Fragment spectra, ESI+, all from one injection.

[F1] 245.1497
60.082 (23);
70.065 (214) = C4H8N+;
72.082 (23) = C4H10N+;
84.044 (31) = C4H6NO+;
84.081 (78) = C5H10N+;
100.076 (130) = C5H10NO+;
112.075 (27) = C6H10NO+;
112.112 (54) = C7H14N+;
113.035 (64) = C4H5N2O2+;
114.055 (182) = C5H8NO2+;
116.071 (75) = C5H10NO2+;
130.050 (24) = C5H8NO3+;
140.071 (175) = C7H10NO2+;
154.088 (43);
158.081 (102) = C7H12NO3+ (C4H9NO lost);
172.097 (29) = C8H14NO3+ (C3H7NO lost);
229.156 (57);
245.150 (999) = C11H21N2O4+ (precursor)
Interpretation: Ion formula C11H21N2O4+; adduct and structure open. Confidence 0.99. RT = 0.3 min

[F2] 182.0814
65.040 (21);
77.039 (72) = C6H5+ phenyl;
91.054 (999) = C7H7+ benzyl/tropylium;
92.058 (79);
95.049 (422) = C6H7O+ (*c1ccc(O)cc1);
96.053 (25);
103.054 (30) = C8H7+ (CH5NO3 lost);
105.045 (27);
107.049 (184) = C7H7O+ hydroxybenzyl;
109.065 (39) = C7H9O+ (*Cc1ccc(O)cc1);
118.065 (61) = C8H8N+ (CH2O2 + H2O lost);
119.049 (593) = C8H7O+ (CH5NO2 lost);
120.053 (57);
123.044 (426) = C7H7O2+ (C2H5NO lost);
124.047 (33);
136.076 (596) = C8H10NO+ tyrosine immonium;
137.079 (51);
147.044 (68) = C9H7O2+ (H2O + NH3 lost)
Interpretation: Level 2: Tyrosine | C9H11NO3 | [M+H]+ | NC(Cc1ccc(O)cc1)C(=O)O. Class: Organic acids and derivatives > Carboxylic acids and derivatives. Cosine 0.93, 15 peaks. RT = 0.3 min

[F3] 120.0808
77.038 (433) = C6H5+ (C2H5N lost);
78.043 (38);
91.054 (447) = C7H7+ (CH3N lost);
92.057 (30);
93.072 (29);
95.050 (185);
102.047 (76);
103.054 (999) = C8H7+ (NH3 lost);
104.057 (156);
105.045 (160);
118.065 (97);
120.081 (129) = C8H10N+ (precursor)
Interpretation: Ion formula C8H10N+; adduct and structure open. Confidence 1.00. RT = 0.6 min

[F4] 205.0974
91.054 (74) = C7H7+;
115.054 (175) = C9H7+ (C2H6N2O2 lost);
116.058 (43);
117.058 (97);
118.065 (999) = C8H8N+ (*c1c[nH]c2ccccc12);
119.069 (63);
130.066 (129) = C9H8N+ indolylmethyl (quinolinium);
132.081 (264) = C9H10N+ (*Cc1c[nH]c2ccccc12);
133.083 (35);
142.065 (199) = C10H8N+ (CH5NO2 lost);
143.073 (388) = C10H9N+•;
144.081 (427) = C10H10N+ (CH3NO2 lost);
146.060 (916) = C9H8NO+ (C2H5NO lost);
147.064 (101);
159.092 (149) = C10H11N2+ tryptophan immonium;
160.076 (36);
170.060 (214) = C11H8NO+ (H2O + NH3 lost);
188.070 (134)
Interpretation: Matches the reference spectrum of Tryptophan. Formula C11H12N2O2, ion [M+H]+, structure NC(Cc1c[nH]c2ccccc12)C(=O)O. Compound class: Indoles and derivatives. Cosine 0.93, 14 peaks. RT = 1.2 min

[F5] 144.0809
77.038 (29) = C6H5+ (C4H5N lost);
89.039 (41) = C7H5+ (C3H5N lost);
90.046 (45);
91.054 (252) = C7H7+ (C3H3N lost);
92.056 (15);
95.050 (23);
103.055 (42) = C8H7+ (C2H3N lost);
104.050 (20);
115.054 (654) = C9H7+ (CH3N lost);
116.060 (138);
117.059 (477);
118.063 (82);
126.047 (16);
127.054 (153) = C10H7+ (NH3 lost);
128.051 (96);
129.055 (50);
142.065 (157);
144.081 (999) = C10H10N+ (precursor)
Interpretation: Ion formula C10H10N+; adduct and structure open. Class: Indoles and derivatives. Confidence 1.00. RT = 1.6 min

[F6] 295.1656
70.066 (20);
86.096 (48) = C5H12N+;
91.055 (146) = C7H7+;
119.049 (221) = C8H7O+;
120.053 (21);
121.065 (26) = C8H9O+;
136.076 (999) = C8H10NO+;
137.080 (119)
Interpretation: [M+H]+ of H-Tyr-Leu-OH (C15H22N2O4); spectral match. CC(C)CC(NC(=O)C(N)Cc1ccc(O)cc1)C(=O)O The spectrum does not separate it from H-Tyr-Ile-OH (CCC(C)C(NC(=O)C(N)Cc1ccc(O)cc1)C(=O)O). Belongs to Carboxylic acids and derivatives. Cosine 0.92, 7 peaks. RT = 2.6 min

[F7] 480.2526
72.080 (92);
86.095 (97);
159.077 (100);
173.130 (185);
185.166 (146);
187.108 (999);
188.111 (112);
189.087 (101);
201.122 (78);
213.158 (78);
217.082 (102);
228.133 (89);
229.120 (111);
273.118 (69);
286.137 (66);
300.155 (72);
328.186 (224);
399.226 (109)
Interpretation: Unassigned. RT = 3.0 min

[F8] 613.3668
86.096 (70) = C5H12N+;
115.085 (22);
116.071 (24) = C5H10NO2+;
156.116 (23);
158.093 (48) = C6H12N3O2+;
175.120 (156) = C6H15N4O2+;
187.144 (68) = C9H19N2O2+;
197.128 (39) = C10H17N2O2+;
215.140 (43);
225.123 (16) = C11H17N2O3+;
271.176 (76) = C12H23N4O3+;
288.203 (18) = C12H26N5O3+;
326.173 (70) = C16H20N7O+;
326.217 (14) = C14H32NO7+;
372.225 (40) = C16H30N5O5+;
393.244 (24);
569.337 (29);
613.367 (999) = C27H49N8O8+ (precursor)
Interpretation: C27H49N8O8+; most likely C27H48N8O8 as [M+H]+. No structure assigned. Class: Polypeptides. Confidence 0.94. RT = 3.3 min

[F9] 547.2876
70.066 (102) = C4H8N+;
120.081 (253) = C8H10N+;
130.065 (89) = C9H8N+;
141.102 (395) = C7H13N2O+;
169.098 (687) = C8H13N2O2+;
170.100 (71);
172.077 (41) = C11H10NO+;
175.087 (108) = C10H11N2O+;
189.124 (146) = C8H17N2O3+;
217.098 (135) = C12H13N2O2+;
227.117 (52);
234.124 (490) = C12H16N3O2+;
235.128 (87);
262.118 (83) = C13H16N3O3+;
286.176 (999) = C13H24N3O4+;
287.180 (159);
300.136 (48);
359.173 (86)
Interpretation: C26H39N6O7+; most likely C26H38N6O7 as [M+H]+. No structure assigned. Class: Polypeptides. Confidence 0.99. RT = 3.4 min.
Ranked candidates for C26H38N6O7 [M+H]+: CC(NC(=O)C1CCCN1C(=O)C(Cc1ccccc1)NC(=O)C(N)CC(N)=O)C(=O)NC(C(=O)O)C(C)C (in silico) (0.23); something else (0.77)

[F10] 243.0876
103.054 (29) = C8H7+;
118.066 (30);
130.064 (70) = C9H8N+;
145.077 (177) = C9H9N2+ (C3H2N2O2 lost);
157.066 (25);
170.072 (219) = C10H8N3+ (C2H3NO2 lost);
172.088 (999) = C10H10N3+ (C2HNO2 lost);
173.090 (109);
190.099 (31);
197.084 (26);
198.066 (685) = C11H8N3O+ (CH3NO lost);
199.069 (76);
200.081 (127);
216.077 (452) = C11H10N3O2+ (HCN lost);
217.079 (75);
243.088 (487) = C12H11N4O2+ (precursor)
Interpretation: lumichrome, C12H10N4O2, [M+H]+, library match (level 2). SMILES Cc1cc2nc3nc(O)nc(O)c3nc2cc1C. Compound class: Organoheterocyclic compounds > Pteridines and derivatives. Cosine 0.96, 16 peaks. RT = 3.6 min

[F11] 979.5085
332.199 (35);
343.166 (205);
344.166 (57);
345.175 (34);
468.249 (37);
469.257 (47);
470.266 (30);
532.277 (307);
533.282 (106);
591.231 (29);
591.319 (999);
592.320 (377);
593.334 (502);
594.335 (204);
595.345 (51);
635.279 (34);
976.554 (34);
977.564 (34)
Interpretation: Unassigned. RT = 4.2 min

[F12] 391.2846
105.070 (238) = C8H9+;
107.085 (352) = C8H11+;
119.085 (286) = C9H11+;
131.085 (202);
133.102 (505) = C10H13+;
145.101 (333) = C11H13+;
147.117 (739) = C11H15+;
159.117 (286) = C12H15+;
161.133 (695) = C12H17+;
193.122 (200) = C12H17O2+;
207.138 (413) = C13H19O2+;
211.149 (246) = C16H19+;
213.164 (276) = C16H21+;
247.168 (455);
261.185 (463) = C17H25O2+;
355.263 (999) = C24H35O2+ (2 H2O lost);
356.266 (246);
373.276 (374)
Interpretation: [M+H-H2O]+, C24H40O5, CC(CCC(=O)O)C1CCC2C3C(O)CC4CC(O)CCC4(C)C3CC(O)C12C, cholic acid [level 2]. Compound class: Steroids and steroid derivatives. RT = 4.8 min

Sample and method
Species: Acinonyx jubatus
Mass spectrometer: maXis
Study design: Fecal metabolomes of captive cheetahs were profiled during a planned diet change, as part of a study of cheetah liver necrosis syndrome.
Method: C18 UHPLC, maXis Q-TOF, positive mode
Material: feces
Extract: 50% methanol
Treatment: diet transition phase 2
Data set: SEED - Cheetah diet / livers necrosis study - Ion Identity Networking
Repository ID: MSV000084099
